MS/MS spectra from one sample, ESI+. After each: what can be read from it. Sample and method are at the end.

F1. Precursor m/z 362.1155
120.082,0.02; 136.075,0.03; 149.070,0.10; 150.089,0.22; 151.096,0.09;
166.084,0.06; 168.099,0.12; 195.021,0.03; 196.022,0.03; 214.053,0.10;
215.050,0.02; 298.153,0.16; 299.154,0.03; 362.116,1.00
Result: Best structure, with high confidence: Omeprazole sulfone, COc1ccc2nc(S(=O)(=O)Cc3ncc(C)c(OC)c3C)[nH]c2c1 (C17H19N3O4S, [M+H]+). Class: Benzimidazoles. Confidence 0.92. Retention time: 183 s.
Candidates for C17H19N3O4S [M+H]+, with the chance of each: Omeprazole sulfone, COc1ccc2nc(S(=O)(=O)Cc3ncc(C)c(OC)c3C)[nH]c2c1, p=0.92; not listed, p=0.08
Peak assignments: 120.082 C8H10N+; 136.075 C8H10NO+ (piece *c1ncc(C)c(OC)c1C); 149.070 C8H9N2O+ (piece *c1nc2ccc(OC)cc2[nH]1); 166.084 C4H12N3O4+; 214.053 C9H12NO3S+ (piece *S(=O)(=O)Cc1ncc(C)c(OC)c1C); 298.153 C17H20N3O2+ (loss of O2S); 362.116 C17H20N3O4S+ (precursor)

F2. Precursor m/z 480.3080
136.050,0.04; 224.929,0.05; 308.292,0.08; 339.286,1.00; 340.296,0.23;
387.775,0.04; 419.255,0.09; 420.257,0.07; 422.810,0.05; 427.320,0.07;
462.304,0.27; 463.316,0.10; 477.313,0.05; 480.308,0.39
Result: lysophosphatidylethanolamine; LPE 18:1; C23H46NO7P; [M+H]+. Retention time: 266 s.
Peak assignments: 308.292 C20H38NO+; 339.286 C21H39O3+; 419.255 C21H40O6P+ (loss of C2H7NO); 480.308 C23H47NO7P+ (precursor)

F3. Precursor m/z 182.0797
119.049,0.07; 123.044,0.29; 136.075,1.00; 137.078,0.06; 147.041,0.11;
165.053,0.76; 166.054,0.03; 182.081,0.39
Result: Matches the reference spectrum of Tyrosine. Formula C9H11NO3, ion [M+H]+, structure NC(Cc1ccc(O)cc1)C(=O)O. (Carboxylic acids and derivatives). Retention time: 23 s.
Peak assignments: 119.049 C8H7O+ (loss of CH5NO2); 123.044 C7H7O2+ (loss of C2H5NO); 136.075 C8H10NO+ (loss of CH2O2); 165.053 C9H9O3+ (loss of NH3); 182.081 C9H12NO3+ (precursor)

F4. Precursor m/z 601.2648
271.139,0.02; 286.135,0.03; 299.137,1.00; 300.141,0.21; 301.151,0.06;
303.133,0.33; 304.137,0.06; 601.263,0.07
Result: Composition C33H37N4O7+; not identified further. Class: Tetrapyrroles and derivatives. Confidence 0.95. Retention time: 217 s.
Peak assignments: 301.151 C12H21N4O5+; 601.263 C33H37N4O7+ (precursor)

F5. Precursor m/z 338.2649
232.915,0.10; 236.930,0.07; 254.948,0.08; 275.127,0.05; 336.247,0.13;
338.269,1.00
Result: Not annotated. Retention time: 238 s.

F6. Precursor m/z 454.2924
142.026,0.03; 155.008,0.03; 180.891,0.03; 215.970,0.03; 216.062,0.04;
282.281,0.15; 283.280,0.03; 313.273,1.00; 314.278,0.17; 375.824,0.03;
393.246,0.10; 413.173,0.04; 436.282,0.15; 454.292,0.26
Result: lysophosphatidylethanolamine; LPE 16:0; C21H44NO7P; [M+H]+. Retention time: 260 s.
Peak assignments: 282.281 C18H36NO+; 313.273 C19H37O3+; 436.282 C21H43NO6P+ (loss of H2O); 454.292 C21H45NO7P+ (precursor)

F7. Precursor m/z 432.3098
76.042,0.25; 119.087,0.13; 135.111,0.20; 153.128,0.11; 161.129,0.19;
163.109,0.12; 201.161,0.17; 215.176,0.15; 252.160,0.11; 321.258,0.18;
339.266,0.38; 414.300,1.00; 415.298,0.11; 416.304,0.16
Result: Composition C26H42NO4+; not identified further. Confidence 0.99. Retention time: 224 s.
Peak assignments: 119.087 C9H11+; 153.128 C10H17O+; 252.160 C14H22NO3+; 321.258 C24H33+; 339.266 C24H35O+ (loss of C2H7NO3); 414.300 C26H40NO3+ (loss of H2O)

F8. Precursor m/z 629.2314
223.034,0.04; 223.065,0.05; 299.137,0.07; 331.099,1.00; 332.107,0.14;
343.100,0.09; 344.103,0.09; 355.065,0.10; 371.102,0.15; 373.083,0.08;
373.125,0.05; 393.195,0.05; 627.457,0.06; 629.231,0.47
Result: No confident match or formula. Retention time: 346 s.

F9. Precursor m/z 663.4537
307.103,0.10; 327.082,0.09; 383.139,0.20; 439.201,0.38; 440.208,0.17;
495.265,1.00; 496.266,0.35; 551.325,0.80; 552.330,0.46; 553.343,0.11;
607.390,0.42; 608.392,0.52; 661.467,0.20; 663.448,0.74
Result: Level 3: C42H63O4P | [M+H]+ | Tris(2,4-di-tert-butylphenyl)phosphate or isomer | CC(C)(C)c1ccc(OP(=O)(Oc2ccc(C(C)(C)C)cc2C(C)(C)C)Oc2ccc(C(C)(C)C)cc2C(C)(C)C)c(C(C)(C)C)c1. (Organic acids and derivatives > Organic phosphoric acids and derivatives). Retention time: 379 s.
Peak assignments: 383.139 C22H24O4P+; 439.201 C26H32O4P+; 495.265 C30H40O4P+; 551.325 C34H48O4P+; 607.390 C38H56O4P+ (loss of C4H8); 663.448 C42H64O4P+ (precursor)

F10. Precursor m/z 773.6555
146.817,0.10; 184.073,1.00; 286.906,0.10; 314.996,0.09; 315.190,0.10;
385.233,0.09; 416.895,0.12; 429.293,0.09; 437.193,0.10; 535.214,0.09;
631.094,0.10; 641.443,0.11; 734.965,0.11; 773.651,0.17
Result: [M+H]+ of SM 39:1;O2, C44H89N2O6P (rule-based lipid annotation). Retention time: 339 s.
Peak assignments: 184.073 C5H15NO4P+; 773.651 C44H90N2O6P+ (precursor)

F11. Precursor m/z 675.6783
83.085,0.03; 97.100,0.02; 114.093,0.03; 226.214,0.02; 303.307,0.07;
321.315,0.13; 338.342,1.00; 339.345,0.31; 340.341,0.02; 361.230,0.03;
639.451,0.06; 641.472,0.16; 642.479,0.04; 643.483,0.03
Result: Composition C44H87N2O2+; not identified further. Confidence 0.99. Retention time: 357 s.
Peak assignments: 303.307 C22H39+; 321.315 C22H41O+; 338.342 C22H44NO+

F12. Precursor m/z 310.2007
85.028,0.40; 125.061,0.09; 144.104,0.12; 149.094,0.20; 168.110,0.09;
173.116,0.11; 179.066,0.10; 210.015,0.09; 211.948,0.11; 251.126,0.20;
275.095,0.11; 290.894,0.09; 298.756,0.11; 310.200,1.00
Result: Level 3: CAR 10:3 | C17H27NO4 | [M+H]+. Retention time: 187 s.
Peak assignments: 85.028 C4H5O2+; 125.061 C7H9O2+; 144.104 C7H14NO2+; 173.116 C9H17O3+; 251.126 C14H19O4+ (loss of C3H9N); 310.200 C17H28NO4+ (precursor)

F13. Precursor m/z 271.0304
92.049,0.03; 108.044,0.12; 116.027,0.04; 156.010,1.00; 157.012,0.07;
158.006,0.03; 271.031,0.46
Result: Neutral formula C9H10N4O2S2 ([M+H]+); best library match sulfamethizole, SMILES Nc1ccc(S(=O)(=O)Nc2nnc(C)s2)cc1. Isomers are not excluded. (Benzenoids > Benzene and substituted derivatives). Retention time: 149 s.
Peak assignments: 92.049 C6H6N+ (piece *c1ccc(N)cc1); 108.044 C6H6NO+; 116.027 C3H6N3S+; 271.031 C9H11N4O2S2+ (precursor)

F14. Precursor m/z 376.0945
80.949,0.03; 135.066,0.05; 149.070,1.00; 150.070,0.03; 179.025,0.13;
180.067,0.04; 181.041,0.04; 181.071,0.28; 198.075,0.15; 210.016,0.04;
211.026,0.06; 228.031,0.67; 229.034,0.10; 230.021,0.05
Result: Level 2: C17H17N3O5S | [M+H]+ | COc1ccc2[nH]c(S(=O)Cc3ncc(C(=O)O)c(OC)c3C)nc2c1. Retention time: 156 s.
Peak assignments: 149.070 C8H9N2O+ (piece *c1nc2cc(OC)ccc2[nH]1); 198.075 C9H12NO4+

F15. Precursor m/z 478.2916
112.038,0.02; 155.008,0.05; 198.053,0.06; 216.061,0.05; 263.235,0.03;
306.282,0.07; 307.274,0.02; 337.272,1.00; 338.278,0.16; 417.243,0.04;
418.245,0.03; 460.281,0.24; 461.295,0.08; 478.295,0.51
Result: LPE 18:2, C23H44NO7P, [M+H]+; lysophosphatidylethanolamine by its class-specific fragments. Retention time: 254 s.
Peak assignments: 216.061 C5H15NO6P+; 306.282 C20H36NO+; 337.272 C21H37O3+; 338.278 C17H41NO3P+; 460.281 C23H43NO6P+ (loss of H2O); 478.295 C23H45NO7P+ (precursor)

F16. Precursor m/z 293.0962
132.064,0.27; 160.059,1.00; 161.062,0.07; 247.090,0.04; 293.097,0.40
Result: C10H16N2O8, seen as [M+H]+. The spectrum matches EDTA, C(C(=O)O)N(CCN(CC(=O)O)CC(=O)O)CC(=O)O (MSI level 2). Compound class: Organic acids and derivatives > Carboxylic acids and derivatives. Retention time: 17 s.
Peak assignments: 132.064 C5H10NO3+; 160.059 C6H10NO4+ (piece *CCN(CC(=O)O)CC(=O)O); 247.090 C9H15N2O6+ (loss of CH2O2); 293.097 C10H17N2O8+ (precursor)

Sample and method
Species: Homo sapiens
MS platform: maXis
Preparation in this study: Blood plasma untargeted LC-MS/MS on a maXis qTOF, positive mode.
Sample: material: blood plasma; time: 360 min after dosing; treatment: probe drugs (omeprazole, dextromethorphan, caffeine, midazolam); clinical group: before antibiotics; method: LC-MS/MS positive mode maXis
Data set: INN - Drug Metabolism Blood
